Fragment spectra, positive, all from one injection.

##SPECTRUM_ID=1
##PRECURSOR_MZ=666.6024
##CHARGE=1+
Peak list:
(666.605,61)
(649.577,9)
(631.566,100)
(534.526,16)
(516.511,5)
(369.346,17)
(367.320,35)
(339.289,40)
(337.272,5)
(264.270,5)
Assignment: DG 18:1_20:1, C41H76O5, [M+NH4]+; diacylglycerol by its class-specific fragments. RT = 8.6 min.
Peak assignments: 264.270 C18H34N+; 337.272 C21H37O3+; 339.289 C21H39O3+; 367.320 C23H43O3+; 516.511 C35H66NO+ loss of C6H14O4; 534.526 C35H68NO2+ loss of C6H12O3; 631.566 C41H75O4+ loss of H2O + NH3; 649.577 C41H77O5+ loss of NH3; 666.605 C41H80NO5+ precursor

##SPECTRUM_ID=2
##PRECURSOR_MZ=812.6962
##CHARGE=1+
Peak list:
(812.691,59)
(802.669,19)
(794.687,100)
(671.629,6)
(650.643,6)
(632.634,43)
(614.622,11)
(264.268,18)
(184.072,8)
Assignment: C48H94NO8+; most likely C48H93NO8 as [M+H]+. No structure assigned. Class: Sphingolipids. (p = 1.00). RT = 8.4 min.
Peak assignments: 264.268 C18H34N+; 614.622 C42H80NO+ loss of C6H14O7; 632.634 C42H82NO2+ loss of C6H12O6; 650.643 C42H84NO3+ loss of C6H10O5; 671.629 C45H83O3+ loss of C3H11NO5; 794.687 C48H92NO7+ loss of H2O; 812.691 C48H94NO8+ precursor

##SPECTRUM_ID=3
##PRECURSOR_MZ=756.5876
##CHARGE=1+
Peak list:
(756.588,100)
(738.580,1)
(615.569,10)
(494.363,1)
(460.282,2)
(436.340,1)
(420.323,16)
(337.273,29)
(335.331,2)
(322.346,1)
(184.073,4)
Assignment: Composition C43H83NO7P+; not identified further. (p = 1.00). RT = 8.0 min.
Peak assignments: 184.073 C5H15NO4P+; 335.331 C23H43O+; 337.273 C21H37O3+; 420.323 C22H47NO4P+; 460.282 C23H43NO6P+; 615.569 C41H75O3+ loss of C2H8NO4P; 738.580 C43H81NO6P+ loss of H2O; 756.588 C43H83NO7P+ precursor

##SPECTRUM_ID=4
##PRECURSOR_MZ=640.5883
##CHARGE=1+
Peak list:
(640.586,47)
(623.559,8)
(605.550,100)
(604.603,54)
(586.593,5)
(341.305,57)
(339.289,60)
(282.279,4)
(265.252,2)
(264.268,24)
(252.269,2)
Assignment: Composition C39H78NO5+; not identified further. Class: Glycerolipids. (p = 1.00). RT = 8.5 min.
Peak assignments: 264.268 C18H34N+; 339.289 C21H39O3+; 341.305 C21H41O3+; 605.550 C39H73O4+ loss of H2O + NH3; 623.559 C39H75O5+ loss of NH3; 640.586 C39H78NO5+ precursor

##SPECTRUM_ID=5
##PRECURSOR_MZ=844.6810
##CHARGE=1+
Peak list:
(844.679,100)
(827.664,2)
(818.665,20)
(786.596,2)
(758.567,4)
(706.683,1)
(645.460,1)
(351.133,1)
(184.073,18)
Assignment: Fragments are those of a phosphatidylcholine. Mass fits PC 40:1, C48H94NO8P, as [M+H]+. RT = 8.5 min.
Peak assignments: 184.073 C5H15NO4P+; 758.567 C42H81NO8P+ loss of C6H14; 786.596 C44H85NO8P+ loss of C4H10; 818.665 C46H93NO8P+ loss of C2H2; 844.679 C48H95NO8P+ precursor

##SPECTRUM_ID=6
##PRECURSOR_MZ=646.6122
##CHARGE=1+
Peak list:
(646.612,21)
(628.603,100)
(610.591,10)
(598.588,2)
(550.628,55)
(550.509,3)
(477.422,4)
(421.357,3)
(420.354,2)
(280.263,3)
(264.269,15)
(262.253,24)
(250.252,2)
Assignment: C42H80NO3+; most likely C42H79NO3 as [M+H]+. No structure assigned. (p = 0.96). RT = 8.2 min.
Peak assignments: 262.253 C18H32N+; 264.269 C18H34N+; 610.591 C42H76NO+ loss of 2 H2O; 628.603 C42H78NO2+ loss of H2O; 646.612 C42H80NO3+ precursor

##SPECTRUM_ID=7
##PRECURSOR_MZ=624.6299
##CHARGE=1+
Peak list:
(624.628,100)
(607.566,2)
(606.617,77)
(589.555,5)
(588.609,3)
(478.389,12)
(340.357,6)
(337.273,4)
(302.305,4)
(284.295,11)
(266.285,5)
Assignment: Cer 40:0;O2, C40H81NO3, [M+H]+ (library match). Sum composition; the individual chains are not resolved. RT = 8.7 min.
Peak assignments: 266.285 C18H36N+; 284.295 C18H38NO+; 302.305 C18H40NO2+; 340.357 C22H46NO+; 588.609 C40H78NO+ loss of 2 H2O; 606.617 C40H80NO2+ loss of H2O; 624.628 C40H82NO3+ precursor

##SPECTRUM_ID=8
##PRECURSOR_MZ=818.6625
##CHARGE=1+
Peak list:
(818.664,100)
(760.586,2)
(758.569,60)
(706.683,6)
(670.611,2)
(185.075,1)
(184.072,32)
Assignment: Fragments are those of a phosphatidylcholine. Mass fits PC 38:0, C46H92NO8P, as [M+H]+. May be an in-source fragment of scan 5. RT = 8.5 min.
Peak assignments: 184.072 C5H15NO4P+; 818.664 C46H93NO8P+ precursor

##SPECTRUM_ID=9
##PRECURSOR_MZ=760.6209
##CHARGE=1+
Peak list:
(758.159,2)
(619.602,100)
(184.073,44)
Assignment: Composition C43H87NO7P+; not identified further. (p = 0.96). RT = 8.4 min.
Peak assignments: 184.073 C5H15NO4P+; 619.602 C41H79O3+ loss of C2H8NO4P

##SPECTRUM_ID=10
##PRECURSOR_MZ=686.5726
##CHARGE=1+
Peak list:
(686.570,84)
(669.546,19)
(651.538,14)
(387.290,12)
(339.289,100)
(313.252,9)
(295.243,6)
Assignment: Lipid: DG 18:1_22:5 (C43H72O5, [M+NH4]+). RT = 7.9 min.
Peak assignments: 295.243 C22H31+; 313.252 C22H33O+; 339.289 C21H39O3+; 387.290 C25H39O3+; 651.538 C43H71O4+ loss of H2O + NH3; 669.546 C43H73O5+ loss of NH3; 686.570 C43H76NO5+ precursor

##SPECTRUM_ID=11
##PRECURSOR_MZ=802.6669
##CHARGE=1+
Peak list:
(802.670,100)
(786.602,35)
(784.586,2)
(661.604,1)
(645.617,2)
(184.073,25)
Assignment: ether phosphatidylcholine; PC O-38:1; C46H92NO7P; [M+H]+. RT = 8.4 min.
Peak assignments: 184.073 C5H15NO4P+; 645.617 C43H81O3+ loss of C3H12NO4P; 802.670 C46H93NO7P+ precursor

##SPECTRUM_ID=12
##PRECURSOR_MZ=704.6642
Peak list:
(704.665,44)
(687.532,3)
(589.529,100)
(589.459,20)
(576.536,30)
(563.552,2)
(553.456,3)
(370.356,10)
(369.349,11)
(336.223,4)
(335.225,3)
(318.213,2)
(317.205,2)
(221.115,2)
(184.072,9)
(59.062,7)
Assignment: No confident match or formula. RT = 8.2 min

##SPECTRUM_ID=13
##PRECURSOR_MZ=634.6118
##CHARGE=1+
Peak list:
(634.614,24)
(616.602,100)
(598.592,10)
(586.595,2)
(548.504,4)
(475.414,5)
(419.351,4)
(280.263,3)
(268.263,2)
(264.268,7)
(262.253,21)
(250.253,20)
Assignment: C41H80NO3+; most likely C41H79NO3 as [M+H]+. No structure assigned. (p = 0.99). RT = 8.4 min.
Peak assignments: 250.253 C17H32N+; 262.253 C18H32N+; 264.268 C18H34N+; 598.592 C41H76NO+ loss of 2 H2O; 616.602 C41H78NO2+ loss of H2O; 634.614 C41H80NO3+ precursor

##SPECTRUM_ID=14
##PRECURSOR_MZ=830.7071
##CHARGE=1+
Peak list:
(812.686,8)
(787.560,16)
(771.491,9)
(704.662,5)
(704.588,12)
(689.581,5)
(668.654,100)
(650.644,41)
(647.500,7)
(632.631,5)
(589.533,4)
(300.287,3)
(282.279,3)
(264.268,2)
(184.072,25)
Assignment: C48H96NO9+; most likely C48H95NO9 as [M+H]+. No structure assigned. (p = 0.92). RT = 8.2 min.
Peak assignments: 632.631 C42H82NO2+ loss of C6H14O7; 650.644 C42H84NO3+ loss of C6H12O6; 668.654 C42H86NO4+ loss of C6H10O5

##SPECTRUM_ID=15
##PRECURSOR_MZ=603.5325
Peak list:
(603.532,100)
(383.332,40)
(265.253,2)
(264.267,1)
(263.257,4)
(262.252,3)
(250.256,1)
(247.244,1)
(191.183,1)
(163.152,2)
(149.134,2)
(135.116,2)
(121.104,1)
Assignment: Not annotated. RT = 8.1 min

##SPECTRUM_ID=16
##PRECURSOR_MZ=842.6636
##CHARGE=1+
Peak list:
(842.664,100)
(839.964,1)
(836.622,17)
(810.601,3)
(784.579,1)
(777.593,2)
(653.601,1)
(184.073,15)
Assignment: Level 3: PC 40:2 | C48H92NO8P | [M+H]+. RT = 8.2 min.
Peak assignments: 184.073 C5H15NO4P+; 653.601 C41H82O3P+ loss of C7H11NO5; 842.664 C48H93NO8P+ precursor

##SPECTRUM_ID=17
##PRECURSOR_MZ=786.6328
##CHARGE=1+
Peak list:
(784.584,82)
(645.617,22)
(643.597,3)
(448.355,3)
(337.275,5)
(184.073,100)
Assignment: Formula only (level 4): ion C45H89NO7P+; adduct uncertain. RT = 8.4 min.
Peak assignments: 184.073 C5H15NO4P+; 337.275 C21H37O3+; 645.617 C43H81O3+ loss of C2H8NO4P

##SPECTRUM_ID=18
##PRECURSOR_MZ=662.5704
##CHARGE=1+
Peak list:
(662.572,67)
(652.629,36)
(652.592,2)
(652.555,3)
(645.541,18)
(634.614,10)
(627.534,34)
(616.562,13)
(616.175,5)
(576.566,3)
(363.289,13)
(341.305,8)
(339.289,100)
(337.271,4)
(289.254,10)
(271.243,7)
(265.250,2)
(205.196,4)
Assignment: DG 18:1_20:3, C41H72O5, [M+NH4]+; diacylglycerol by its class-specific fragments. RT = 8.1 min.
Peak assignments: 205.196 C15H25+; 271.243 C20H31+; 289.254 C20H33O+; 337.271 C21H37O3+; 339.289 C21H39O3+; 341.305 C21H41O3+; 363.289 C23H39O3+; 616.562 C40H74NO3+ loss of CH2O2; 627.534 C41H71O4+ loss of H2O + NH3; 645.541 C41H73O5+ loss of NH3; 662.572 C41H76NO5+ precursor

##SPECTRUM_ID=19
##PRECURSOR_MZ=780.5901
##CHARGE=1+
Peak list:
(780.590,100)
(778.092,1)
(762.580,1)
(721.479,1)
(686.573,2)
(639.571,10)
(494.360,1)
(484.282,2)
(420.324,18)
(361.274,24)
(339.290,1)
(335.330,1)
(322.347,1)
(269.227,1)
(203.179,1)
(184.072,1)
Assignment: C45H83NO7P+; most likely C45H82NO7P as [M+H]+. No structure assigned. (p = 1.00). RT = 7.9 min.
Peak assignments: 335.330 C23H43O+; 339.290 C21H39O3+; 361.274 C23H37O3+; 484.282 C25H43NO6P+; 639.571 C43H75O3+ loss of C2H8NO4P; 762.580 C45H81NO6P+ loss of H2O; 780.590 C45H83NO7P+ precursor

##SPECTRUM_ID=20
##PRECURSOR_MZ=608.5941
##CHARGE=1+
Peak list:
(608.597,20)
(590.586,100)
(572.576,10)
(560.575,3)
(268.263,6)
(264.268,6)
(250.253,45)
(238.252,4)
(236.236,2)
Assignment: C39H78NO3+; most likely C39H77NO3 as [M+H]+. No structure assigned. (p = 0.99). RT = 8.3 min.
Peak assignments: 250.253 C17H32N+; 264.268 C18H34N+; 268.263 C17H34NO+; 572.576 C39H74NO+ loss of 2 H2O; 590.586 C39H76NO2+ loss of H2O; 608.597 C39H78NO3+ precursor

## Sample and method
Species: Mus musculus
Treatment: maternal Mediterranean high-fat diet, no BPA
Material: plasma
Time: 10 months
Project: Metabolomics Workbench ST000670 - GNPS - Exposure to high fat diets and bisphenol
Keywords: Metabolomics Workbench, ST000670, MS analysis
